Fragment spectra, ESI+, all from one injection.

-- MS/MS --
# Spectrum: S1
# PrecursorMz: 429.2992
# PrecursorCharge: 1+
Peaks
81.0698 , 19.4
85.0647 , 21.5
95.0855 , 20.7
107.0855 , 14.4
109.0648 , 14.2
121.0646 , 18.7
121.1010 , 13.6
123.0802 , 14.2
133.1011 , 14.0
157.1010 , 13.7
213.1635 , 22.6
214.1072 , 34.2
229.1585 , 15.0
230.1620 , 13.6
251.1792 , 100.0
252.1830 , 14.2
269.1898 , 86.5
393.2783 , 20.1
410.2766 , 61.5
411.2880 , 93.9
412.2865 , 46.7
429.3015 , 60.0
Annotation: Ion formula C27H41O4+; adduct and structure open. tR 4.8 min.
Peak formulas, by exact mass: 81.0698 C6H9+; 85.0647 C5H9O+; 95.0855 C7H11+; 107.0855 C8H11+; 109.0648 C7H9O+; 121.0646 C8H9O+; 123.0802 C8H11O+; 133.1011 C10H13+; 157.1010 C12H13+; 213.1635 C16H21+; 229.1585 C16H21O+; 251.1792 C19H23+; 269.1898 C19H25O+; 393.2783 C27H37O2+; 411.2880 C27H39O3+; 429.3015 precursor

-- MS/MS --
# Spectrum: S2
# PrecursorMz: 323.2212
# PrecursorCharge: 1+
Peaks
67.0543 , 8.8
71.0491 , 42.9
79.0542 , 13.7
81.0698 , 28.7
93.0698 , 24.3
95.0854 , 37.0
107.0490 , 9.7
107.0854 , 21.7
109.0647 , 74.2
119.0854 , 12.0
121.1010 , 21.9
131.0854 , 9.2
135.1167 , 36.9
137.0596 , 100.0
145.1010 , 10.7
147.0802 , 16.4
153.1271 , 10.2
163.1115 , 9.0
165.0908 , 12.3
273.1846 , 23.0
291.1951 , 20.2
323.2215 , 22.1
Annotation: Ion formula C19H31O4+; adduct and structure open. tR 4.7 min.
Peak formulas, by exact mass: 67.0543 C5H7+; 71.0491 C4H7O+; 79.0542 C6H7+; 81.0698 C6H9+; 93.0698 C7H9+; 95.0854 C7H11+; 107.0490 C7H7O+; 107.0854 C8H11+; 109.0647 C7H9O+; 119.0854 C9H11+; 131.0854 C10H11+; 135.1167 C10H15+; 137.0596 C8H9O2+; 145.1010 C11H13+; 147.0802 C10H11O+; 153.1271 C10H17O+; 163.1115 C11H15O+; 165.0908 C10H13O2+; 273.1846 C18H25O2+; 291.1951 C18H27O3+; 323.2215 precursor

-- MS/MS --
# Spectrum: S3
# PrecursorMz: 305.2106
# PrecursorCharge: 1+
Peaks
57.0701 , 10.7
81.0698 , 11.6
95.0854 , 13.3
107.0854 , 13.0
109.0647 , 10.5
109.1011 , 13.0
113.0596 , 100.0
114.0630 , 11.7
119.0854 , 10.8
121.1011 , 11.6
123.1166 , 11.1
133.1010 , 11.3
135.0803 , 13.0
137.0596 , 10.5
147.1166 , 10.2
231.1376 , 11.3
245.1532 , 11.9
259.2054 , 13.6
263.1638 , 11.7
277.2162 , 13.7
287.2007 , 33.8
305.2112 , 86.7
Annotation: Ion formula C19H29O3+; adduct and structure open. tR 4.7 min.
Peak formulas, by exact mass: 57.0701 C4H9+; 81.0698 C6H9+; 95.0854 C7H11+; 107.0854 C8H11+; 109.0647 C7H9O+; 109.1011 C8H13+; 113.0596 C6H9O2+; 119.0854 C9H11+; 133.1010 C10H13+; 135.0803 C9H11O+; 137.0596 C8H9O2+; 147.1166 C11H15+; 231.1376 C15H19O2+; 245.1532 C16H21O2+; 259.2054 C18H27O+; 263.1638 C16H23O3+; 277.2162 C18H29O2+; 287.2007 C19H27O2+; 305.2112 precursor

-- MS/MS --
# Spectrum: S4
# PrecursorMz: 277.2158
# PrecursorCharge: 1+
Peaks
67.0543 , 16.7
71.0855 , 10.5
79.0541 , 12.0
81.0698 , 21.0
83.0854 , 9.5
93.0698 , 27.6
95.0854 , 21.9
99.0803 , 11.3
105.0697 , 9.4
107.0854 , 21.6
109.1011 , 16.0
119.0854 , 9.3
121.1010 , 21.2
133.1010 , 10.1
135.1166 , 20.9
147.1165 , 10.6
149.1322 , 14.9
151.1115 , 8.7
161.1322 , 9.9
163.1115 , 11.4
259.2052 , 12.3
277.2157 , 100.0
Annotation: Ion formula C18H29O2+; adduct and structure open. tR 4.6 min.
Peak formulas, by exact mass: 67.0543 C5H7+; 71.0855 C5H11+; 79.0541 C6H7+; 81.0698 C6H9+; 83.0854 C6H11+; 93.0698 C7H9+; 95.0854 C7H11+; 99.0803 C6H11O+; 105.0697 C8H9+; 107.0854 C8H11+; 109.1011 C8H13+; 119.0854 C9H11+; 133.1010 C10H13+; 135.1166 C10H15+; 147.1165 C11H15+; 149.1322 C11H17+; 151.1115 C10H15O+; 161.1322 C12H17+; 163.1115 C11H15O+; 259.2052 C18H27O+; 277.2157 precursor

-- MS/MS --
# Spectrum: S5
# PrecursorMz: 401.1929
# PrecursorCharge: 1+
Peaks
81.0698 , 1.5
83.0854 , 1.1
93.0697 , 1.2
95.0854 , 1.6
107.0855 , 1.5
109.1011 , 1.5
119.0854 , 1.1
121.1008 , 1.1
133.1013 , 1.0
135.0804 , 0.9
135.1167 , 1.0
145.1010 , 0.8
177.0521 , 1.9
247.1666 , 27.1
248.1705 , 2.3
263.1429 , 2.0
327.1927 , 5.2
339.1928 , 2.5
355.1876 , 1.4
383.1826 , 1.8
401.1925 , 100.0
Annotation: C21H30NaO6+; most likely C21H30O6 as [M+Na]+. No structure assigned. tR 4.8 min.
Peak formulas, by exact mass: 81.0698 C6H9+; 93.0697 C7H9+; 95.0854 C7H11+; 107.0855 C8H11+; 109.1011 C8H13+; 177.0521 C8H10NaO3+; 247.1666 C14H24NaO2+; 263.1429 C19H19O+; 327.1927 C19H28NaO3+; 339.1928 C20H28NaO3+; 355.1876 C20H28NaO4+; 383.1826 C21H28NaO5+; 401.1925 precursor

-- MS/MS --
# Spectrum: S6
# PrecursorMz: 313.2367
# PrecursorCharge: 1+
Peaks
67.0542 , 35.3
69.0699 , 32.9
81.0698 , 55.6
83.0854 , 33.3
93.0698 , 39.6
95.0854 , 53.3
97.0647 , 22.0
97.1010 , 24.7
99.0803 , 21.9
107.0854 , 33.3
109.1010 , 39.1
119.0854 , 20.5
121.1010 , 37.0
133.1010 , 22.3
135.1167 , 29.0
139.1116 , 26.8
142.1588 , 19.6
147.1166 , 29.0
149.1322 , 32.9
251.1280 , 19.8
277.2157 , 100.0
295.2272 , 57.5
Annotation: Ion formula C18H33O4+; adduct and structure open. tR 4.6 min.
Peak formulas, by exact mass: 67.0542 C5H7+; 69.0699 C5H9+; 81.0698 C6H9+; 83.0854 C6H11+; 93.0698 C7H9+; 95.0854 C7H11+; 97.0647 C6H9O+; 97.1010 C7H13+; 99.0803 C6H11O+; 107.0854 C8H11+; 109.1010 C8H13+; 119.0854 C9H11+; 133.1010 C10H13+; 135.1167 C10H15+; 139.1116 C9H15O+; 147.1166 C11H15+; 149.1322 C11H17+; 277.2157 C18H29O2+; 295.2272 C18H31O3+

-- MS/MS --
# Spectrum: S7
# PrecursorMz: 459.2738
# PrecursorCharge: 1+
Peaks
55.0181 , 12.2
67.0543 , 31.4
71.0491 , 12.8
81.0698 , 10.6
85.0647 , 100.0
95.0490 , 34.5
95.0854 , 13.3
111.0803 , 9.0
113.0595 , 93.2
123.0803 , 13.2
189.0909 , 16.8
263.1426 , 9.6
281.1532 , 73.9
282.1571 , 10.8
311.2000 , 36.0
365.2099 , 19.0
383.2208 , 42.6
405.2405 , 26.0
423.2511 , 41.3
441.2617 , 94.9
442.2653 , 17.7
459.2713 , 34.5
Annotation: Ion formula C27H39O6+; adduct and structure open. tR 4.8 min.
Peak formulas, by exact mass: 55.0181 C3H3O+; 67.0543 C5H7+; 71.0491 C4H7O+; 81.0698 C6H9+; 85.0647 C5H9O+; 95.0490 C6H7O+; 95.0854 C7H11+; 111.0803 C7H11O+; 113.0595 C6H9O2+; 123.0803 C8H11O+; 189.0909 C12H13O2+; 281.1532 C19H21O2+; 311.2000 C21H27O2+; 365.2099 C24H29O3+; 383.2208 C24H31O4+; 441.2617 C27H37O5+; 459.2713 precursor

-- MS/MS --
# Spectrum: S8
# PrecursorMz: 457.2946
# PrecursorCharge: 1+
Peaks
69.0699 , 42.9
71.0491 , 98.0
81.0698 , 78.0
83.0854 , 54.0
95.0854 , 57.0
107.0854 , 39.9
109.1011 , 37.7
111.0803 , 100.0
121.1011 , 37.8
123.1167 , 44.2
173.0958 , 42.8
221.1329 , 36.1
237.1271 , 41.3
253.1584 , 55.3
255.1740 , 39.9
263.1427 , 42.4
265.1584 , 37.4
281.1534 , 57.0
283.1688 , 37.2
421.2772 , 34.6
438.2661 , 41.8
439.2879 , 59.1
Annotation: No confident match or formula. tR 4.8 min.

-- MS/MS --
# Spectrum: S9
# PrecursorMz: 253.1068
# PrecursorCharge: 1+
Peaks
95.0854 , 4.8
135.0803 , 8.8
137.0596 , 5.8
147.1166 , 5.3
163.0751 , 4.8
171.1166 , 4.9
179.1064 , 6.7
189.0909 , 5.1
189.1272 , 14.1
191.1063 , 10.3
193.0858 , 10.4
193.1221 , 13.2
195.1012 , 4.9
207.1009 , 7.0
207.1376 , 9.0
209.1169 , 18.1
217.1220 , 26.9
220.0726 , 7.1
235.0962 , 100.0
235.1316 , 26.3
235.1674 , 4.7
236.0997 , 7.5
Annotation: C13H17O5+; most likely C13H16O5 as [M+H]+. No structure assigned. tR 4.7 min.
Peak formulas, by exact mass: 95.0854 C7H11+; 135.0803 C9H11O+; 137.0596 C8H9O2+; 147.1166 C11H15+; 163.0751 C10H11O2+; 179.1064 C11H15O2+; 189.0909 C12H13O2+; 191.1063 C12H15O2+; 193.0858 C11H13O3+; 195.1012 C11H15O3+; 207.1009 C12H15O3+; 209.1169 C12H17O3+; 235.0962 C13H15O4+

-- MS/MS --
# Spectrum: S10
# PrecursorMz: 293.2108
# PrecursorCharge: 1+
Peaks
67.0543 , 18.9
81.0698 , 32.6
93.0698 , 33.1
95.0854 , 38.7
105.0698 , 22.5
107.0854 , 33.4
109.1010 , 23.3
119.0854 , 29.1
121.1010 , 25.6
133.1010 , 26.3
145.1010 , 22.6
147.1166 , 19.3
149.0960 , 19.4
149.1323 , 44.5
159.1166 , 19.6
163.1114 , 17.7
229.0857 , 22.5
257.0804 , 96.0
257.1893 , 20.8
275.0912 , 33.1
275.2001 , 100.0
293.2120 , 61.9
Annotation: Ion formula C18H29O3+; adduct and structure open. tR 4.7 min.
Peak formulas, by exact mass: 67.0543 C5H7+; 81.0698 C6H9+; 93.0698 C7H9+; 95.0854 C7H11+; 105.0698 C8H9+; 107.0854 C8H11+; 109.1010 C8H13+; 119.0854 C9H11+; 133.1010 C10H13+; 145.1010 C11H13+; 147.1166 C11H15+; 149.0960 C10H13O+; 149.1323 C11H17+; 159.1166 C12H15+; 163.1114 C11H15O+; 257.1893 C18H25O+; 275.2001 C18H27O2+; 293.2120 precursor

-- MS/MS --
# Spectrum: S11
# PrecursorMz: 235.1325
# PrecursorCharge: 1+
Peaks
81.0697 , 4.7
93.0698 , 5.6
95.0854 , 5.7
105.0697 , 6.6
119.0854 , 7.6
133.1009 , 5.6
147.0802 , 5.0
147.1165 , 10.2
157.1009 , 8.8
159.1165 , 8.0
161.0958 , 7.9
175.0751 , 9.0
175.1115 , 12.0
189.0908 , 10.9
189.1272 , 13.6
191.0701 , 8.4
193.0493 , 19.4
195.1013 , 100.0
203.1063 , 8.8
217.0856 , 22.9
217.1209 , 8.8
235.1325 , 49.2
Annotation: Ion formula C14H19O3+; adduct and structure open. tR 4.6 min.
Peak formulas, by exact mass: 81.0697 C6H9+; 93.0698 C7H9+; 95.0854 C7H11+; 105.0697 C8H9+; 119.0854 C9H11+; 133.1009 C10H13+; 147.0802 C10H11O+; 147.1165 C11H15+; 157.1009 C12H13+; 159.1165 C12H15+; 161.0958 C11H13O+; 175.0751 C11H11O2+; 175.1115 C12H15O+; 189.0908 C12H13O2+; 189.1272 C13H17O+; 191.0701 C11H11O3+; 195.1013 C11H15O3+; 203.1063 C13H15O2+; 235.1325 precursor

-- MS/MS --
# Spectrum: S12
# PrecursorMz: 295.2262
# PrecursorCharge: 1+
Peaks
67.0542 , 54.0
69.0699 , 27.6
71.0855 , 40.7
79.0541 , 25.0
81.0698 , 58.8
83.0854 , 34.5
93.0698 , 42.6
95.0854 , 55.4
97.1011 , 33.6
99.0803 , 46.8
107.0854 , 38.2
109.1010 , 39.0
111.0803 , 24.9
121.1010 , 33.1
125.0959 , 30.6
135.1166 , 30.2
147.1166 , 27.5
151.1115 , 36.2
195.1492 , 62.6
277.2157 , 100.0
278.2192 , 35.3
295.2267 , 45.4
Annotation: Ion formula C18H31O3+; adduct and structure open. tR 4.7 min.
Peak formulas, by exact mass: 67.0542 C5H7+; 69.0699 C5H9+; 71.0855 C5H11+; 79.0541 C6H7+; 81.0698 C6H9+; 83.0854 C6H11+; 93.0698 C7H9+; 95.0854 C7H11+; 97.1011 C7H13+; 99.0803 C6H11O+; 107.0854 C8H11+; 109.1010 C8H13+; 111.0803 C7H11O+; 125.0959 C8H13O+; 135.1166 C10H15+; 147.1166 C11H15+; 151.1115 C10H15O+; 277.2157 C18H29O2+; 295.2267 precursor

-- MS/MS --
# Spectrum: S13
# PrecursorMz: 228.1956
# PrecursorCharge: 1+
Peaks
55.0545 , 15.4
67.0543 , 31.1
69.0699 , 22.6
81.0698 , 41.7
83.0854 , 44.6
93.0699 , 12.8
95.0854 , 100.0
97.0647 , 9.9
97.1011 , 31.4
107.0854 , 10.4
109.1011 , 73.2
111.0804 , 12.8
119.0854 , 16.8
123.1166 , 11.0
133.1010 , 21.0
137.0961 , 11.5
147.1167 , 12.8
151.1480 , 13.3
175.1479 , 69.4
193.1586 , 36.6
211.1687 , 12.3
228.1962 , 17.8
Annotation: Ion formula C13H26NO2+; adduct and structure open. Class: Fatty Acyls. tR 4.8 min.
Peak formulas, by exact mass: 55.0545 C4H7+; 67.0543 C5H7+; 69.0699 C5H9+; 81.0698 C6H9+; 83.0854 C6H11+; 93.0699 C7H9+; 95.0854 C7H11+; 97.0647 C6H9O+; 97.1011 C7H13+; 107.0854 C8H11+; 109.1011 C8H13+; 111.0804 C7H11O+; 119.0854 C9H11+; 133.1010 C10H13+; 147.1167 C11H15+; 151.1480 C11H19+; 175.1479 C13H19+; 193.1586 C13H21O+; 211.1687 C13H23O2+; 228.1962 precursor

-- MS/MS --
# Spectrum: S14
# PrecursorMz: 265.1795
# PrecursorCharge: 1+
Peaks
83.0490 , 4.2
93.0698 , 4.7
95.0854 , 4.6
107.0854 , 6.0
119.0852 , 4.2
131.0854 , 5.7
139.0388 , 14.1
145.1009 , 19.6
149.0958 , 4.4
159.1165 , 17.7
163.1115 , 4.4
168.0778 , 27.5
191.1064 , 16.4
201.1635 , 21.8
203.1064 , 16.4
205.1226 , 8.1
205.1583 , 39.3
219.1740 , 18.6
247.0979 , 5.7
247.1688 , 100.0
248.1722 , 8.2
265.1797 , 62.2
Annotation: Ion formula C16H25O3+; adduct and structure open. tR 4.6 min.
Peak formulas, by exact mass: 83.0490 C5H7O+; 93.0698 C7H9+; 95.0854 C7H11+; 107.0854 C8H11+; 119.0852 C9H11+; 131.0854 C10H11+; 139.0388 C7H7O3+; 145.1009 C11H13+; 149.0958 C10H13O+; 159.1165 C12H15+; 163.1115 C11H15O+; 168.0778 C9H12O3+•; 191.1064 C12H15O2+; 201.1635 C15H21+; 203.1064 C13H15O2+; 205.1226 C13H17O2+; 205.1583 C14H21O+; 219.1740 C15H23O+; 247.1688 C16H23O2+; 265.1797 precursor

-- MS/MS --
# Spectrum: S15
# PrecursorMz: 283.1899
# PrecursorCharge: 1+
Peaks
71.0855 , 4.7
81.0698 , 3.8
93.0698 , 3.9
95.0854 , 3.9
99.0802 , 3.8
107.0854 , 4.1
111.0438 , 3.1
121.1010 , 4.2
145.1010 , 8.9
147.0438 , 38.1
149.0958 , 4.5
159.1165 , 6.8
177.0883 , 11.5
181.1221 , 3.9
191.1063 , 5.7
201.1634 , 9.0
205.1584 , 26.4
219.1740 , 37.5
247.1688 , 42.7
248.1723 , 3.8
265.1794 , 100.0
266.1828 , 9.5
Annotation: C16H27O4+; most likely C16H26O4 as [M+H]+. No structure assigned. tR 4.6 min.
Peak formulas, by exact mass: 71.0855 C5H11+; 107.0854 C8H11+; 145.1010 C11H13+; 147.0438 C9H7O2+; 149.0958 C10H13O+; 201.1634 C15H21+; 205.1584 C14H21O+; 219.1740 C15H23O+; 247.1688 C16H23O2+; 265.1794 C16H25O3+

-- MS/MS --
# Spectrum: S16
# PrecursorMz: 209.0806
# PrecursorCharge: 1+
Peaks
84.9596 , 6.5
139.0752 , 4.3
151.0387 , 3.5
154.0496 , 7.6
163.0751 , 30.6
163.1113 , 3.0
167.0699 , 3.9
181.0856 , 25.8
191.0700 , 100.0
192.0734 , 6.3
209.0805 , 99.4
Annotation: C11H13O4+; most likely C11H12O4 as [M+H]+. No structure assigned. tR 4.7 min.
Peak formulas, by exact mass: 139.0752 C8H11O2+; 163.0751 C10H11O2+; 181.0856 C10H13O3+; 191.0700 C11H11O3+; 209.0805 precursor
Chance of each structure for C11H12O4 [M+H]+: 6-Methoxymellein, COc1cc(O)c2c(c1)CC(C)OC2=O, p=0.06; Monaschromone, Cc1c(O)cc2c(c1O)C(=O)OC(C)C2, p=0.04; 2,4-dihydroxy-3-methyl-6-(2-oxopropyl)benzaldehyde, CC(=O)Cc1cc(O)c(C)c(O)c1C=O, p=0.03; not listed, p=0.87

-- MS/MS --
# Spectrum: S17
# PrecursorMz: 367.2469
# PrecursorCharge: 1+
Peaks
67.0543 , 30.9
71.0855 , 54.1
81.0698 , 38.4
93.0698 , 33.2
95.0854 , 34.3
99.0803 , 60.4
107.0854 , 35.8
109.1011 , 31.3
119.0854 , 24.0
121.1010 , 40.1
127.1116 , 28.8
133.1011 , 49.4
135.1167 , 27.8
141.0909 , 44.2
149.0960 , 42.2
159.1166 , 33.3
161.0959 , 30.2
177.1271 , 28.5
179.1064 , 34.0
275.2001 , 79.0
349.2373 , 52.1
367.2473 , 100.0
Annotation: Ion formula C21H35O5+; adduct and structure open. tR 4.7 min.
Peak formulas, by exact mass: 67.0543 C5H7+; 71.0855 C5H11+; 81.0698 C6H9+; 93.0698 C7H9+; 95.0854 C7H11+; 99.0803 C6H11O+; 107.0854 C8H11+; 109.1011 C8H13+; 119.0854 C9H11+; 127.1116 C8H15O+; 133.1011 C10H13+; 135.1167 C10H15+; 141.0909 C8H13O2+; 149.0960 C10H13O+; 159.1166 C12H15+; 161.0959 C11H13O+; 177.1271 C12H17O+; 179.1064 C11H15O2+; 275.2001 C18H27O2+; 349.2373 C21H33O4+; 367.2473 precursor

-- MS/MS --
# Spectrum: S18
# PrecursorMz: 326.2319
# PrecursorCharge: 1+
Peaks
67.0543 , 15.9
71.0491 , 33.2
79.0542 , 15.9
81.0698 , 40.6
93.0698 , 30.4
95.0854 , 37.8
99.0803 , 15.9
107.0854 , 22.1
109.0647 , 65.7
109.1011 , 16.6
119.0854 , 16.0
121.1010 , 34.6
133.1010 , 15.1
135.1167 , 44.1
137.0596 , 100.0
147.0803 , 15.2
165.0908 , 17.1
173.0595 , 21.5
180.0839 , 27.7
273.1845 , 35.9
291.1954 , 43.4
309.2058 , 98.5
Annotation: C18H32NO4+; most likely C18H28O4 as [M+NH4]+. No structure assigned. tR 4.7 min.
Peak formulas, by exact mass: 67.0543 C5H7+; 71.0491 C4H7O+; 79.0542 C6H7+; 81.0698 C6H9+; 93.0698 C7H9+; 95.0854 C7H11+; 99.0803 C6H11O+; 107.0854 C8H11+; 109.0647 C7H9O+; 109.1011 C8H13+; 119.0854 C9H11+; 133.1010 C10H13+; 135.1167 C10H15+; 137.0596 C8H9O2+; 147.0803 C10H11O+; 165.0908 C10H13O2+; 173.0595 C11H9O2+; 273.1845 C18H25O2+; 291.1954 C18H27O3+; 309.2058 C18H29O4+

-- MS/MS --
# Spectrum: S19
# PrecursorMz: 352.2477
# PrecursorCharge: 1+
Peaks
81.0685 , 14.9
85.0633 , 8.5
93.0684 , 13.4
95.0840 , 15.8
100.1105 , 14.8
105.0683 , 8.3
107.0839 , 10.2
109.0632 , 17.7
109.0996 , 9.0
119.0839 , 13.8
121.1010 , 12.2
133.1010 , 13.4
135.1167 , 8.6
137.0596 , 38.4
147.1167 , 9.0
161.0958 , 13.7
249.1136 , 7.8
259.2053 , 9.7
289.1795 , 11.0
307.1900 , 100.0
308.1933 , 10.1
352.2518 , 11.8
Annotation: C20H34NO4+; most likely C20H30O4 as [M+NH4]+. No structure assigned. tR 4.8 min.
Peak formulas, by exact mass: 133.1010 C10H13+; 135.1167 C10H15+; 137.0596 C8H9O2+; 147.1167 C11H15+; 161.0958 C11H13O+; 259.2053 C18H27O+; 289.1795 C18H25O3+; 307.1900 C18H27O4+; 352.2518 precursor

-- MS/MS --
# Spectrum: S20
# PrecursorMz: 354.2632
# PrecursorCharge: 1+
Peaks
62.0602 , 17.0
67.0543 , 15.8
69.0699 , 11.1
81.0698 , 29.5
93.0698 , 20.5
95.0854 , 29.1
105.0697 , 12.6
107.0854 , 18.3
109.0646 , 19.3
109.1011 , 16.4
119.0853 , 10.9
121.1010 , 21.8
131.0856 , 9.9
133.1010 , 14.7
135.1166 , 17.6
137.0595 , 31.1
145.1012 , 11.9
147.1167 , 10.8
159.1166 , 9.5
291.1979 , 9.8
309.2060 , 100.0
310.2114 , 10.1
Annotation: Ion formula C20H36NO4+; adduct and structure open. tR 4.7 min.
Peak formulas, by exact mass: 62.0602 C2H8NO+; 67.0543 C5H7+; 69.0699 C5H9+; 81.0698 C6H9+; 93.0698 C7H9+; 95.0854 C7H11+; 105.0697 C8H9+; 107.0854 C8H11+; 109.0646 C7H9O+; 109.1011 C8H13+; 119.0853 C9H11+; 131.0856 C10H11+; 133.1010 C10H13+; 135.1166 C10H15+; 137.0595 C8H9O2+; 145.1012 C11H13+; 147.1167 C11H15+; 159.1166 C12H15+; 309.2060 C18H29O4+

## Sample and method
Species: Alternaria
Mass spectrometer: Q Exactive
Material: fungal culture extract
Time: 3 weeks
Method: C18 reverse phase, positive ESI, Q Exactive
Extract: ethyl acetate
Dataset: Chemical and Genetic Fungal Diversity
